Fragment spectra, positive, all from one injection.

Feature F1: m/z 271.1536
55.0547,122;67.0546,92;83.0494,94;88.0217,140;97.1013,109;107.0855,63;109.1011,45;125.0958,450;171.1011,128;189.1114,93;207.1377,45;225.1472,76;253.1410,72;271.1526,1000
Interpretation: The ion is C14H23O5+. Estimated probability 0.98. Retention 547 s.
Fragment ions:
271.1526 C14H23O5+ (precursor)
207.1377 C13H19O2+
189.1114 C9H17O4+
171.1011 C9H15O3+
125.0958 C8H13O+
109.1011 C8H13+
107.0855 C8H11+
97.1013 C7H13+
83.0494 C5H7O+
67.0546 C5H7+
55.0547 C4H7+

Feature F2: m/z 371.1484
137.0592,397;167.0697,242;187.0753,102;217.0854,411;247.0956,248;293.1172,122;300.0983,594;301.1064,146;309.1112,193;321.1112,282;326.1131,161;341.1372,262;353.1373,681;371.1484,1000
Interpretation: The ion is C21H23O6+. Estimated probability 0.99. Retention 548 s.
Fragment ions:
371.1484 C21H23O6+ (precursor)
353.1373 C21H21O5+
341.1372 C20H21O5+
321.1112 C20H17O4+
309.1112 C19H17O4+
301.1064 C17H17O5+
300.0983 C17H16O5+•
293.1172 C19H17O3+
247.0956 C14H15O4+
217.0854 C13H13O3+
187.0753 C12H11O2+
167.0697 C9H11O3+
137.0592 C8H9O2+

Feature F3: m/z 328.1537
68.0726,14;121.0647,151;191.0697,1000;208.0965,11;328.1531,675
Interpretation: The ion is C19H22NO4+. Estimated probability 1.00. Retention 549 s.
Fragment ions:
328.1531 C19H22NO4+ (precursor)
191.0697 C11H11O3+
121.0647 C8H9O+

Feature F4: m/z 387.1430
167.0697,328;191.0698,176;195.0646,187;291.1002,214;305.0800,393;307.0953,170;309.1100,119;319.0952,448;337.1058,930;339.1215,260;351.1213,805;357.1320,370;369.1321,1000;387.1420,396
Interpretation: C21H23O7+; most likely C21H22O7 as [M+H]+. No structure assigned. Estimated probability 0.85. Retention 549 s.
Fragment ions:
387.1420 C21H23O7+ (precursor)
369.1321 C21H21O6+
357.1320 C20H21O6+
351.1213 C21H19O5+
339.1215 C20H19O5+
337.1058 C20H17O5+
319.0952 C20H15O4+
307.0953 C19H15O4+
305.0800 C19H13O4+
195.0646 C10H11O4+
191.0698 C11H11O3+
167.0697 C9H11O3+
Possible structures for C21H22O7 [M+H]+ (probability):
0.35 COc1cc(C2Oc3c(OC)cc(C=CC=O)cc3C2CO)cc(OC)c1O
0.65 other

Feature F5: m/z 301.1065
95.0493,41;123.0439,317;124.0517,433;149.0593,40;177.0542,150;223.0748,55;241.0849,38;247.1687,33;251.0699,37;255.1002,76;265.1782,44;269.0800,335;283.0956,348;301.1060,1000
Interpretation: The ion is C17H17O5+. Estimated probability 1.00. Retention 552 s.
Fragment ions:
301.1060 C17H17O5+ (precursor)
283.0956 C17H15O4+
269.0800 C16H13O4+
251.0699 C16H11O3+
241.0849 C15H13O3+
223.0748 C15H11O2+
177.0542 C10H9O3+
149.0593 C9H9O2+
124.0517 C7H8O2+•
123.0439 C7H7O2+
95.0493 C6H7O+

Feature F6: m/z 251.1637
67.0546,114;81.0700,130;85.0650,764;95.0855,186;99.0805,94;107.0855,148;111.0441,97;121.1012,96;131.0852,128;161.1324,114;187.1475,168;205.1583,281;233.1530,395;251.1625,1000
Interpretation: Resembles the [M+H]+ spectrum of 1-methyl-4-(6-methylhept-5-en-2-yl)-2,3-dioxabicyclo[2.2.2]oct-5-ene (CC(C)=CCCC(C)C12C=CC(C)(CC1)OO2, m/z 237.1849); the precursor differs by +O -H2. Likely C15H22O3, observed as [M+H]+. The link is tentative. Retention 553 s.
Fragment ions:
251.1625 C15H23O3+ (precursor)
233.1530 C15H21O2+
205.1583 C14H21O+
161.1324 C12H17+
131.0852 C10H11+
121.1012 C9H13+
111.0441 C6H7O2+
107.0855 C8H11+
95.0855 C7H11+
85.0650 C5H9O+
81.0700 C6H9+
67.0546 C5H7+

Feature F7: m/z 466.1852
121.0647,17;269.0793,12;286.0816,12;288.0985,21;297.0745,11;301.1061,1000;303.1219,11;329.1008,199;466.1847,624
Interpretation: Best ion formula, uncertain: C26H28NO7+. Estimated probability 0.78. Retention 555 s.
Fragment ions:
466.1847 C26H28NO7+ (precursor)
329.1008 C18H17O6+
301.1061 C17H17O5+

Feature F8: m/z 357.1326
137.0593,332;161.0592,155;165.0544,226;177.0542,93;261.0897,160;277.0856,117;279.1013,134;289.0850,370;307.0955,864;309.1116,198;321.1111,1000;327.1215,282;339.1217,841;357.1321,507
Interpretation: The ion is C20H21O6+. Estimated probability 1.00. Retention 558 s.
Fragment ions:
357.1321 C20H21O6+ (precursor)
339.1217 C20H19O5+
327.1215 C19H19O5+
321.1111 C20H17O4+
309.1116 C19H17O4+
307.0955 C19H15O4+
289.0850 C19H13O3+
279.1013 C18H15O3+
277.0856 C18H13O3+
261.0897 C18H13O2+
177.0542 C10H9O3+
165.0544 C9H9O3+
161.0592 C10H9O2+
137.0593 C8H9O2+

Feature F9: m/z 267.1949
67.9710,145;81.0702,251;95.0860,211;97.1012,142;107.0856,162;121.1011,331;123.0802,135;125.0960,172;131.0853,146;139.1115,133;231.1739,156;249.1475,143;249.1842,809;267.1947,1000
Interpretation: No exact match. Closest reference: FA 18:2;O3 ([M+H-2H2O]+ 293.2111), shifted by -26.0157 (-C2H2). That gives C16H27O3+. The scaffold is a hypothesis. Retention 563 s.
Fragment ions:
267.1947 C16H27O3+ (precursor)
249.1842 C16H25O2+
231.1739 C16H23O+
131.0853 C10H11+
125.0960 C8H13O+
123.0802 C8H11O+
121.1011 C9H13+
107.0856 C8H11+
97.1012 C7H13+
95.0860 C7H11+
81.0702 C6H9+

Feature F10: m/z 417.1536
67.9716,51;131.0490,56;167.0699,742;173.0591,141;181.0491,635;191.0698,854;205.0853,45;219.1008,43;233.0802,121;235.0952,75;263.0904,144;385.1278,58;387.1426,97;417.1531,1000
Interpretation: The ion is C22H25O8+. Likely class: Furanoid lignans. Estimated probability 1.00. Retention 563 s.
Fragment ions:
417.1531 C22H25O8+ (precursor)
387.1426 C21H23O7+
385.1278 C21H21O7+
263.0904 C14H15O5+
235.0952 C13H15O4+
233.0802 C13H13O4+
219.1008 C13H15O3+
205.0853 C12H13O3+
191.0698 C11H11O3+
181.0491 C9H9O4+
173.0591 C11H9O2+
167.0699 C9H11O3+
131.0490 C9H7O+

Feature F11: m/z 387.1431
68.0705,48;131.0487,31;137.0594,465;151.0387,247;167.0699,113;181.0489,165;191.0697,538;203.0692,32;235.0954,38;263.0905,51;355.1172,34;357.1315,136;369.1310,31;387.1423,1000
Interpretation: The ion is C21H23O7+. Estimated probability 1.00. Retention 571 s.
Fragment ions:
387.1423 C21H23O7+ (precursor)
355.1172 C20H19O6+
263.0905 C14H15O5+
235.0954 C13H15O4+
203.0692 C12H11O3+
191.0697 C11H11O3+
181.0489 C9H9O4+
167.0699 C9H11O3+
151.0387 C8H7O3+
137.0594 C8H9O2+
131.0487 C9H7O+

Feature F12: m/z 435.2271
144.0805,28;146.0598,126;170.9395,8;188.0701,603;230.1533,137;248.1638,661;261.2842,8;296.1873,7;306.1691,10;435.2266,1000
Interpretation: The ion is C26H31N2O4+. Estimated probability 0.98. Retention 573 s.
Fragment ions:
435.2266 C26H31N2O4+ (precursor)
248.1638 C15H22NO2+
230.1533 C15H20NO+
188.0701 C11H10NO2+
146.0598 C9H8NO+
144.0805 C10H10N+

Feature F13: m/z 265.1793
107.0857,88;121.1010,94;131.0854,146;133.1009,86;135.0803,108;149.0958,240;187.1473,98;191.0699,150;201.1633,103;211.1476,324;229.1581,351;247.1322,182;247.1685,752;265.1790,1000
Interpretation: The ion is C16H25O3+. Estimated probability 1.00. Retention 579 s.
Fragment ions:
265.1790 C16H25O3+ (precursor)
247.1685 C16H23O2+
229.1581 C16H21O+
211.1476 C16H19+
201.1633 C15H21+
187.1473 C14H19+
149.0958 C10H13O+
135.0803 C9H11O+
133.1009 C10H13+
131.0854 C10H11+
121.1010 C9H13+
107.0857 C8H11+

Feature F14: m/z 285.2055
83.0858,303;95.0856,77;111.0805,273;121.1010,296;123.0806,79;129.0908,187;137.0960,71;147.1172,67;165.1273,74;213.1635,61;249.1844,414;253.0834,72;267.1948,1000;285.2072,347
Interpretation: The ion is C16H29O4+. Estimated probability 0.99. Retention 582 s.
Fragment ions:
285.2072 C16H29O4+ (precursor)
267.1948 C16H27O3+
249.1844 C16H25O2+
213.1635 C16H21+
165.1273 C11H17O+
147.1172 C11H15+
137.0960 C9H13O+
129.0908 C7H13O2+
123.0806 C8H11O+
121.1010 C9H13+
111.0805 C7H11O+
95.0856 C7H11+
83.0858 C6H11+

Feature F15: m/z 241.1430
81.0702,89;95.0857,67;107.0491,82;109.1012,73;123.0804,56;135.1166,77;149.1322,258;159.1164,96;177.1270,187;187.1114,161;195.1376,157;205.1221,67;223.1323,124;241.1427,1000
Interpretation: C13H21O4+; most likely C13H20O4 as [M+H]+. No structure assigned. Estimated probability 0.82. Retention 595 s.
Fragment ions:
241.1427 C13H21O4+ (precursor)
223.1323 C13H19O3+
205.1221 C13H17O2+
195.1376 C12H19O2+
187.1114 C13H15O+
177.1270 C12H17O+
159.1164 C12H15+
149.1322 C11H17+
135.1166 C10H15+
123.0804 C8H11O+
109.1012 C8H13+
107.0491 C7H7O+
95.0857 C7H11+
81.0702 C6H9+

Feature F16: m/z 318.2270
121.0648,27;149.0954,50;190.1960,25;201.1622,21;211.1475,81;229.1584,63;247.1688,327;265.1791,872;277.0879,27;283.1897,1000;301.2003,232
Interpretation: The ion is C16H32NO5+. Likely class: Fatty Acyls. Estimated probability 0.99. Retention 596 s.
Fragment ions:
301.2003 C16H29O5+
283.1897 C16H27O4+
265.1791 C16H25O3+
247.1688 C16H23O2+
229.1584 C16H21O+
149.0954 C10H13O+

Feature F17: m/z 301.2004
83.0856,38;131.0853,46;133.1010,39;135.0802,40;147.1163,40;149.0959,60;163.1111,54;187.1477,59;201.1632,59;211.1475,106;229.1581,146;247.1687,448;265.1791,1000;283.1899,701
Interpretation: The ion is C16H29O5+. Estimated probability 1.00. Possibly an in-source product of F16. Retention 596 s.
Fragment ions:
283.1899 C16H27O4+
265.1791 C16H25O3+
247.1687 C16H23O2+
229.1581 C16H21O+
211.1475 C16H19+
201.1632 C15H21+
187.1477 C14H19+
163.1111 C11H15O+
149.0959 C10H13O+
147.1163 C11H15+
135.0802 C9H11O+
131.0853 C10H11+

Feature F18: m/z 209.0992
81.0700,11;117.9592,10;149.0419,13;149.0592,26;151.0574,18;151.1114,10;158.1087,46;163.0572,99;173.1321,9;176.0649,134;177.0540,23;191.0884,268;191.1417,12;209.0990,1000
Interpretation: The ion is C12H17OS+. Estimated probability 0.99. Retention 598 s.
Fragment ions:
209.0990 C12H17OS+ (precursor)
191.0884 C12H15S+
176.0649 C11H12S+•
163.0572 C10H11S+
158.1087 C12H14+•
151.0574 C9H11S+
149.0419 C9H9S+
81.0700 C6H9+

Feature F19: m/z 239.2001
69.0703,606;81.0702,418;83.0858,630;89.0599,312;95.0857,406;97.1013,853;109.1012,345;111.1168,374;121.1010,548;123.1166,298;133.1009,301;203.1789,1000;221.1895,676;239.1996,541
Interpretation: The ion is C15H27O2+. Estimated probability 1.00. Retention 600 s.
Fragment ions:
239.1996 C15H27O2+ (precursor)
221.1895 C15H25O+
203.1789 C15H23+
123.1166 C9H15+
121.1010 C9H13+
111.1168 C8H15+
109.1012 C8H13+
97.1013 C7H13+
95.0857 C7H11+
83.0858 C6H11+
81.0702 C6H9+
69.0703 C5H9+

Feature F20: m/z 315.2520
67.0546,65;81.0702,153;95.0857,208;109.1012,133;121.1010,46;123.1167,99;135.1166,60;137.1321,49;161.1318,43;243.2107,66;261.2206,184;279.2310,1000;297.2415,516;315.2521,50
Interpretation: The ion is C18H35O4+. Estimated probability 1.00. Retention 611 s.
Fragment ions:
315.2521 C18H35O4+ (precursor)
297.2415 C18H33O3+
279.2310 C18H31O2+
261.2206 C18H29O+
243.2107 C18H27+
161.1318 C12H17+
137.1321 C10H17+
135.1166 C10H15+
123.1167 C9H15+
121.1010 C9H13+
109.1012 C8H13+
95.0857 C7H11+
81.0702 C6H9+
67.0546 C5H7+

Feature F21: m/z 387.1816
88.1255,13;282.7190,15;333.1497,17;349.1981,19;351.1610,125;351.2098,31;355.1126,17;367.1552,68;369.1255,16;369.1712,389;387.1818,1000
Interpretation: Formula only (level 4): C20H23FN4O3, [M+H]+. Retention 613 s.
Fragment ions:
387.1818 C20H24FN4O3+ (precursor)
369.1712 C20H22FN4O2+
351.1610 C20H20FN4O+
333.1497 C20H18FN4+

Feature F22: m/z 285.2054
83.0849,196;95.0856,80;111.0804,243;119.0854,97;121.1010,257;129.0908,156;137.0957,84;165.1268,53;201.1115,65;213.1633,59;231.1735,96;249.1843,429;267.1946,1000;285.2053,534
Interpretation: The ion is C16H29O4+. Estimated probability 0.99. Retention 613 s.
Fragment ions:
285.2053 C16H29O4+ (precursor)
267.1946 C16H27O3+
249.1843 C16H25O2+
231.1735 C16H23O+
213.1633 C16H21+
201.1115 C10H17O4+
165.1268 C11H17O+
137.0957 C9H13O+
129.0908 C7H13O2+
121.1010 C9H13+
119.0854 C9H11+
111.0804 C7H11O+
95.0856 C7H11+
83.0849 C6H11+

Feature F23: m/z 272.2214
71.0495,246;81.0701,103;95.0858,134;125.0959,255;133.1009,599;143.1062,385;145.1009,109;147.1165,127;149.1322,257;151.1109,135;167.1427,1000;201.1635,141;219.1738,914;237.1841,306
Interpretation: C15H30NO3+; most likely C15H26O3 as [M+NH4]+. No structure assigned. Estimated probability 0.95. Retention 615 s.
Fragment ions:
237.1841 C15H25O2+
219.1738 C15H23O+
201.1635 C15H21+
167.1427 C11H19O+
149.1322 C11H17+
147.1165 C11H15+
145.1009 C11H13+
143.1062 C8H15O2+
133.1009 C10H13+
125.0959 C8H13O+
95.0858 C7H11+
81.0701 C6H9+
71.0495 C4H7O+

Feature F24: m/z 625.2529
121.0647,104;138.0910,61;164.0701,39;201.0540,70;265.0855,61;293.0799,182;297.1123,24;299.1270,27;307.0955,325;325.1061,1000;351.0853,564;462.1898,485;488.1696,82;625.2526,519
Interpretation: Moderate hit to Grossamide or its isomer, COc1cc(C2Oc3c(OC)cc(C=CC(=O)NCCc4ccc(O)cc4)cc3C2C(=O)NCCc2ccc(O)cc2)ccc1O; C36H36N2O8 as [M+H]+. The formula is firmer than the structure. Retention 627 s.
Fragment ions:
625.2526 C36H37N2O8+ (precursor)
462.1898 C27H28NO6+
351.0853 C20H15O6+
325.1061 C19H17O5+
307.0955 C19H15O4+
299.1270 C18H19O4+
297.1123 C18H17O4+
265.0855 C17H13O3+
201.0540 C12H9O3+
121.0647 C8H9O+

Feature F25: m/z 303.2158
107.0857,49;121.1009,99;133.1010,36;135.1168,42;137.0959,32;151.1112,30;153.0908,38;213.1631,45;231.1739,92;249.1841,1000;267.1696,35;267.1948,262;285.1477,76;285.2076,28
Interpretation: C16H31O5+; most likely C16H30O5 as [M+H]+. No structure assigned. Estimated probability 0.95. Retention 628 s.
Fragment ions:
267.1948 C16H27O3+
249.1841 C16H25O2+
231.1739 C16H23O+
213.1631 C16H21+
135.1168 C10H15+
121.1009 C9H13+
107.0857 C8H11+
Possible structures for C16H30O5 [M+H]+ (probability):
0.07 CC(O)CCC1C(O)CC(O)C1CCCCCCC(=O)O
0.03 xi-8-Hydroxyhexadecanedioic acid, O=C(O)CCCCCCCC(O)CCCCCCC(=O)O
0.90 other

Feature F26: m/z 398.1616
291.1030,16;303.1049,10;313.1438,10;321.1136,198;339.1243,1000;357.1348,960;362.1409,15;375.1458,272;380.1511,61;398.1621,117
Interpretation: Not annotated. Retention 629 s.

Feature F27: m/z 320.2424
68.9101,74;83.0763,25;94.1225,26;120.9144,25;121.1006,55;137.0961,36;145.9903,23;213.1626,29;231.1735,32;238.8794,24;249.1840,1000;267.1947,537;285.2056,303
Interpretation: The ion is C16H34NO5+. Estimated probability 0.99. Retention 629 s.
Fragment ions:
285.2056 C16H29O4+
267.1947 C16H27O3+
249.1840 C16H25O2+
121.1006 C9H13+

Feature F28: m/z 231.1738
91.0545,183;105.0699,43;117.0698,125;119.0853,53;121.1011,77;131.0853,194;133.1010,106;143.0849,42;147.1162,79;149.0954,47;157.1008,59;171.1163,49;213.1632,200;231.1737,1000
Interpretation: The ion is C16H23O+. Estimated probability 1.00. Retention 629 s.
Fragment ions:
231.1737 C16H23O+ (precursor)
213.1632 C16H21+
171.1163 C13H15+
157.1008 C12H13+
149.0954 C10H13O+
147.1162 C11H15+
143.0849 C11H11+
133.1010 C10H13+
131.0853 C10H11+
121.1011 C9H13+
119.0853 C9H11+
117.0698 C9H9+
105.0699 C8H9+
91.0545 C7H7+

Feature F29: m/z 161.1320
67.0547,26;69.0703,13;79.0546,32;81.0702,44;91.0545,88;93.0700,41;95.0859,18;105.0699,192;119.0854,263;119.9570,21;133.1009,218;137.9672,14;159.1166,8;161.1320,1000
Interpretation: The ion is C12H17+. Estimated probability 0.99. Retention 641 s.
Fragment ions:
161.1320 C12H17+ (precursor)
133.1009 C10H13+
119.0854 C9H11+
105.0699 C8H9+
95.0859 C7H11+
93.0700 C7H9+
91.0545 C7H7+
81.0702 C6H9+
79.0546 C6H7+
69.0703 C5H9+
67.0547 C5H7+

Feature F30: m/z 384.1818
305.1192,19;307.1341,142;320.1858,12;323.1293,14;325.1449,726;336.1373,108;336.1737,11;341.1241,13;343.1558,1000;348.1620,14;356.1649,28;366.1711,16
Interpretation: Unassigned. Retention 644 s.

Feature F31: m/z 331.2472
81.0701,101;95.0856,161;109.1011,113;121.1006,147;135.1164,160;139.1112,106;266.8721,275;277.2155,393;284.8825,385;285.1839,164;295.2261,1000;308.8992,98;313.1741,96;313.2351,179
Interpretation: The ion is C18H35O5+. Estimated probability 0.95. Retention 651 s.
Fragment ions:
295.2261 C18H31O3+
277.2155 C18H29O2+
139.1112 C9H15O+
135.1164 C10H15+
121.1006 C9H13+
109.1011 C8H13+
95.0856 C7H11+
81.0701 C6H9+

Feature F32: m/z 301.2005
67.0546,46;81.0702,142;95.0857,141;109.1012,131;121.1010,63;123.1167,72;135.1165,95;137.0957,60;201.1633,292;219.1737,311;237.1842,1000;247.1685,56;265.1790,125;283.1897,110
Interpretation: C16H29O5+; most likely C16H28O5 as [M+H]+. No structure assigned. Estimated probability 0.94. Retention 655 s.
Fragment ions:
283.1897 C16H27O4+
265.1790 C16H25O3+
247.1685 C16H23O2+
237.1842 C15H25O2+
219.1737 C15H23O+
201.1633 C15H21+
137.0957 C9H13O+
135.1165 C10H15+
123.1167 C9H15+
121.1010 C9H13+
109.1012 C8H13+
95.0857 C7H11+
81.0702 C6H9+
67.0546 C5H7+
Possible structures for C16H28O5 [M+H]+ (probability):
0.11 O=C(O)CCCCCCCC(=O)CCCCCCC(=O)O (in silico)
0.89 other

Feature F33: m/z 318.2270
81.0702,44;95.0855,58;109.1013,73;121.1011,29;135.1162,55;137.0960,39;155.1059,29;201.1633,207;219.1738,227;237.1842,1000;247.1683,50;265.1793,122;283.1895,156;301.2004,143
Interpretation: The ion is C16H32NO5+. Estimated probability 1.00. Retention 655 s.
Fragment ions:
301.2004 C16H29O5+
283.1895 C16H27O4+
265.1793 C16H25O3+
247.1683 C16H23O2+
237.1842 C15H25O2+
219.1738 C15H23O+
201.1633 C15H21+
135.1162 C10H15+
109.1013 C8H13+
95.0855 C7H11+
81.0702 C6H9+

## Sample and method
Source: Solanum
Instrument: Q Exactive Plus
Preparation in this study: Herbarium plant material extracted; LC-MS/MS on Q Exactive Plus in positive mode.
Material: herbarium plant specimen
Method: positive mode, Q Exactive Plus
Title: RFA Herbarium Solanum samples 2018
